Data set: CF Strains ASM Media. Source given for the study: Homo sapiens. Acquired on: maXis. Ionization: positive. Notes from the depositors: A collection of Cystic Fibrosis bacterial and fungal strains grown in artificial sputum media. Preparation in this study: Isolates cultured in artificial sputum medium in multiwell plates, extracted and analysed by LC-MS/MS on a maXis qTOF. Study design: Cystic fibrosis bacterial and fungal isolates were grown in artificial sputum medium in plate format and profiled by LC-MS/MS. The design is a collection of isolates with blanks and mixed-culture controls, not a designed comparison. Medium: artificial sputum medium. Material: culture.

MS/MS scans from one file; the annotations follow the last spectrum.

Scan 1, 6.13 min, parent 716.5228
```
266.248: I = 27 = C17H32NO+
280.269: I = 23
282.277: I = 32
299.299: I = 37
300.301: I = 29
437.193: I = 32
548.539: I = 21 = C36H70NO2+ (C3H5O6P lost)
575.500: I = 100 = C37H67O4+ (C2H8NO4P lost)
576.503: I = 23
577.508: I = 20
```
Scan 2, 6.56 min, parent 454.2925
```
79.053: I = 8
109.102: I = 9 = C8H13+
143.096: I = 7
173.024: I = 6
239.239: I = 7 = C16H31O+
257.248: I = 9 = C16H33O2+ (C5H12NO5P lost)
282.282: I = 13
311.263: I = 8
313.273: I = 100 = C19H37O3+ (C2H8NO4P lost)
314.278: I = 18
```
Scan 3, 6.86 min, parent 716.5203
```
117.091: I = 14 = C6H13O2+
143.096: I = 13
191.996: I = 14
265.282: I = 13
280.264: I = 18 = C18H34NO+
345.018: I = 15
575.502: I = 100 = C37H67O4+ (C2H8NO4P lost)
576.503: I = 47
577.516: I = 49
578.507: I = 28
```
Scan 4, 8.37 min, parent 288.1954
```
146.059: I = 13 = C9H8NO+ (C9H18O lost)
147.069: I = 12
174.055: I = 10 = C10H8NO2+ (C8H18 lost)
175.062: I = 100
176.067: I = 14
186.055: I = 29
188.072: I = 21 = C11H10NO2+ (C7H16 lost)
189.075: I = 12
286.180: I = 21
288.196: I = 70 = C18H26NO2+ precursor
```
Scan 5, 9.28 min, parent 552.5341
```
168.069: I = 11
225.118: I = 13
238.251: I = 11 = C16H32N+
252.269: I = 17 = C17H34N+
264.268: I = 100 = C18H34N+
265.271: I = 42
282.277: I = 24 = C18H36NO+
296.120: I = 11
411.380: I = 32 = C26H51O3+ (C9H19N lost)
550.630: I = 12
```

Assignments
1 (716.5228): [M+H]+ of PE 34:2, C39H74NO8P (rule-based lipid annotation). Sum composition; the individual chains are not resolved.
2 (454.2925): Level 3: LPE 16:0 | C21H44NO7P | [M+H]+.
3 (716.5203): PE 34:2, C39H74NO8P, [M+H]+; phosphatidylethanolamine by its class-specific fragments.
4 (288.1954): Composition C18H26NO2+; not identified further. Class: Quinolines and derivatives.
5 (552.5341): ceramide; Cer 18:1;O2/17:0; C35H69NO3; [M+H]+.
